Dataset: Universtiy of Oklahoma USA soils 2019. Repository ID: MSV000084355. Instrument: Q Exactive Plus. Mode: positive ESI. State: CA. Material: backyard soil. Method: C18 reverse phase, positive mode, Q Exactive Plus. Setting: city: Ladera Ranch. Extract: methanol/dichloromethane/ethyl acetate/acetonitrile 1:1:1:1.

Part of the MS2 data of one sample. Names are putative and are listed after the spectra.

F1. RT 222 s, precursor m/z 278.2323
x=278.2319, relInt=100, assignment=C14H32NO4+ (precursor)
x=88.0760, relInt=13, assignment=C4H10NO+
x=86.0605, relInt=12, assignment=C4H8NO+
x=254.9100, relInt=12
x=204.1591, relInt=10, assignment=C10H22NO3+
x=130.0863, relInt=8, assignment=C6H12NO2+
x=213.9221, relInt=7
x=70.0656, relInt=6, assignment=C4H8N+
x=55.9351, relInt=5
x=57.0706, relInt=5, assignment=C4H9+
x=272.9208, relInt=4
x=183.9117, relInt=4
x=112.0758, relInt=3, assignment=C6H10NO+
x=84.9601, relInt=2
x=231.9334, relInt=2
x=236.9390, relInt=2
x=260.2212, relInt=2, assignment=C14H30NO3+
x=160.1334, relInt=1, assignment=C8H18NO2+
x=201.9227, relInt=1
x=114.0913, relInt=1, assignment=C6H12NO+
x=203.9384, relInt=1
x=186.1492, relInt=1
x=129.9695, relInt=1
x=188.1642, relInt=1, assignment=C10H22NO2+
F2. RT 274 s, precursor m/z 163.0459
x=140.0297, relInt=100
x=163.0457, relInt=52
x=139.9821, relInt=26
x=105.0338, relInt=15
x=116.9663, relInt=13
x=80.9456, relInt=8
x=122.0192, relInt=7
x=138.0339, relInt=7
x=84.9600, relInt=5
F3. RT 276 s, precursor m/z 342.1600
x=148.0756, relInt=100, assignment=C9H10NO+
x=105.0338, relInt=34, assignment=C7H5O+
x=342.1589, relInt=30, assignment=C22H20N3O+ (precursor)
x=195.0919, relInt=30, assignment=C13H11N2+
x=70.0293, relInt=28, assignment=C3H4NO+
x=249.1022, relInt=18, assignment=C16H13N2O+
x=103.0544, relInt=10, assignment=C8H7+
x=92.0498, relInt=10, assignment=C6H6N+
x=223.1229, relInt=7, assignment=C15H15N2+
x=206.0963, relInt=6, assignment=C15H12N+
x=180.0805, relInt=5, assignment=C13H10N+
x=130.0649, relInt=5, assignment=C9H8N+
F4. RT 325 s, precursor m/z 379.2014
x=379.2011, relInt=100, assignment=C23H27N2O3+ (precursor)
x=120.0445, relInt=51, assignment=C7H6NO+
x=253.1331, relInt=23, assignment=C16H17N2O+
x=111.0442, relInt=22, assignment=C6H7O2+
x=176.1069, relInt=21, assignment=C11H14NO+
x=269.1640, relInt=11, assignment=C17H21N2O+
x=268.1563, relInt=6, assignment=C17H20N2O+•
x=225.1019, relInt=5, assignment=C14H13N2O+
x=230.0807, relInt=5, assignment=C13H12NO3+
x=240.1253, relInt=4
x=219.1732, relInt=3
x=134.0965, relInt=2, assignment=C9H12N+
x=350.1639, relInt=2
F5. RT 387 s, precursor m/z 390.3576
x=390.3570, relInt=100, assignment=C22H48NO4+ (precursor)
x=88.0761, relInt=15, assignment=C4H10NO+
x=86.0605, relInt=14, assignment=C4H8NO+
x=130.0863, relInt=10, assignment=C6H12NO2+
x=70.0657, relInt=8, assignment=C4H8N+
x=204.1592, relInt=6, assignment=C10H22NO3+
x=316.2827, relInt=5
x=57.0706, relInt=4, assignment=C4H9+
x=114.0914, relInt=3, assignment=C6H12NO+
x=70.0326, relInt=3
x=112.0759, relInt=2, assignment=C6H10NO+
x=71.0861, relInt=2, assignment=C5H11+
x=160.1331, relInt=2, assignment=C8H18NO2+
x=72.0813, relInt=1, assignment=C4H10N+
x=104.0708, relInt=1, assignment=C4H10NO2+
x=75.0446, relInt=1, assignment=C3H7O2+
x=372.3468, relInt=1, assignment=C22H46NO3+
x=186.1485, relInt=1, assignment=C10H20NO2+
x=58.0658, relInt=1, assignment=C3H8N+
x=82.0655, relInt=1, assignment=C5H8N+
x=56.0501, relInt=1, assignment=C3H6N+
x=68.0501, relInt=1
x=84.0814, relInt=1
x=57.0342, relInt=1
x=94.0652, relInt=1
F6. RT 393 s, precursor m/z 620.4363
x=89.0601, relInt=100, assignment=C4H9O2+
x=57.0706, relInt=73, assignment=C4H9+
x=133.0859, relInt=67, assignment=C6H13O3+
x=277.2159, relInt=42, assignment=C18H29O2+
x=121.0649, relInt=38, assignment=C8H9O+
x=177.1122, relInt=29, assignment=C8H17O4+
x=233.1890, relInt=28
x=603.4097, relInt=26, assignment=C32H59O10+
x=165.0910, relInt=17, assignment=C10H13O2+
x=87.0444, relInt=17, assignment=C4H7O2+
x=620.4350, relInt=15, assignment=C32H62NO10+ (precursor)
x=491.2852, relInt=15, assignment=C24H43O10+
x=321.2422, relInt=14, assignment=C20H33O3+
x=147.0804, relInt=12, assignment=C10H11O+
x=91.0547, relInt=11, assignment=C7H7+
x=209.1168, relInt=6, assignment=C12H17O3+
x=175.0961, relInt=6, assignment=C8H15O4+
x=131.0705, relInt=5, assignment=C6H11O3+
x=221.1388, relInt=5, assignment=C10H21O5+
x=150.0678, relInt=5
x=309.1860, relInt=4
x=119.0493, relInt=3, assignment=C8H7O+
x=119.0855, relInt=3, assignment=C9H11+
F7. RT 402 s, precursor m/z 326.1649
x=326.1643, relInt=100, assignment=C22H20N3+ (precursor)
x=234.1022, relInt=40, assignment=C15H12N3+
x=235.1100, relInt=33, assignment=C15H13N3+•
x=91.0544, relInt=6, assignment=C7H7+
x=282.1683, relInt=2
x=113.9642, relInt=1
F8. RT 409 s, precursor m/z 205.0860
x=149.0232, relInt=100, assignment=C8H5O3+
x=57.0706, relInt=11, assignment=C4H9+
x=121.0285, relInt=10, assignment=C7H5O2+
x=121.1011, relInt=7, assignment=C9H13+
x=81.0703, relInt=5, assignment=C6H9+
x=123.1167, relInt=4
x=93.0703, relInt=4
x=135.1170, relInt=3
x=149.1330, relInt=3
x=65.0391, relInt=3
F9. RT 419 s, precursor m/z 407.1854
x=295.0592, relInt=100, assignment=C17H11O5+
x=351.1219, relInt=29, assignment=C21H19O5+
x=407.1840, relInt=8, assignment=C25H27O5+ (precursor)
x=195.0289, relInt=7, assignment=C9H7O5+
F10. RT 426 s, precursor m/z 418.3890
x=418.3886, relInt=100, assignment=C24H52NO4+ (precursor)
x=86.0605, relInt=13, assignment=C4H8NO+
x=88.0761, relInt=12, assignment=C4H10NO+
x=130.0862, relInt=10, assignment=C6H12NO2+
x=70.0658, relInt=8, assignment=C4H8N+
x=204.1591, relInt=6, assignment=C10H22NO3+
x=57.0706, relInt=6, assignment=C4H9+
x=70.9251, relInt=4
x=90.9771, relInt=2
x=344.3163, relInt=2, assignment=C20H42NO3+
x=112.0758, relInt=2, assignment=C6H10NO+
x=58.0659, relInt=2, assignment=C3H8N+
x=114.0913, relInt=2, assignment=C6H12NO+
x=160.1332, relInt=1, assignment=C8H18NO2+
x=350.8933, relInt=1
x=390.2266, relInt=1
x=246.8657, relInt=1
x=192.1679, relInt=1
x=184.0535, relInt=1
x=162.9617, relInt=1
x=136.9645, relInt=1
x=134.9290, relInt=1
x=342.3771, relInt=1
x=303.8874, relInt=1
x=133.1392, relInt=1
F11. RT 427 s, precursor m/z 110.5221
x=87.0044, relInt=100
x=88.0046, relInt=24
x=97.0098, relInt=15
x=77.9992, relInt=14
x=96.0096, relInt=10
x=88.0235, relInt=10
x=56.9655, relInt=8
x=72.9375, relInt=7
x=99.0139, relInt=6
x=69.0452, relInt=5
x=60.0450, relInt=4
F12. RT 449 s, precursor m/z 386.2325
x=194.0447, relInt=100, assignment=C9H8NO4+
x=250.1068, relInt=45, assignment=C13H16NO4+
x=386.2323, relInt=24, assignment=C23H32NO4+ (precursor)
x=192.0292, relInt=8, assignment=C9H6NO4+
x=166.0493, relInt=5, assignment=C8H8NO3+
x=232.9279, relInt=4

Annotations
F1 (278.2323): C14H32NO4+; most likely C14H31NO4 as [M+H]+. No structure assigned. Confidence 0.97.
Candidates for C14H31NO4 [M+H]+, with the chance of each: 0.18 1-butoxy-3-[(3-butoxy-2-hydroxypropyl)amino]propan-2-ol, CCCCOCC(O)CNCC(O)COCCCC; 0.82 not listed
F2 (163.0459): No annotation.
F3 (342.1600): Best ion formula, uncertain: C22H20N3O+. Confidence 0.51.
F4 (379.2014): C23H27N2O3+; most likely C23H26N2O3 as [M+H]+. No structure assigned. Likely class: Benzene and substituted derivatives. Confidence 0.82.
F5 (390.3576): The ion is C22H48NO4+.
F6 (620.4363): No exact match. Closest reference: Nonoxynol-9, CCCCCCCCCc1ccc(OCCOCCOCCOCCOCCOCCOCCOCCOCCO)cc1 ([M+NH4]+ 634.4525), shifted by -14.0157 (-CH2). 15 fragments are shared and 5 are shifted. That gives C32H58O10 ([M+NH4]+). Likely change: one CH2 fewer (demethylated form or lower homolog). The scaffold is a hypothesis.
F7 (326.1649): Best ion formula, uncertain: C22H20N3+.
F8 (205.0860): The ion is C12H13O3+. Likely class: Benzene and substituted derivatives. Confidence 1.00.
F9 (407.1854): C25H27O5+; most likely C25H26O5 as [M+H]+. No structure assigned. Confidence 1.00.
F10 (418.3890): C24H52NO4+; most likely C24H51NO4 as [M+H]+. No structure assigned. Likely class: Organooxygen compounds.
F11 (110.5221): No confident match or formula.
F12 (386.2325): C23H32NO4+; most likely C23H31NO4 as [M+H]+. No structure assigned.
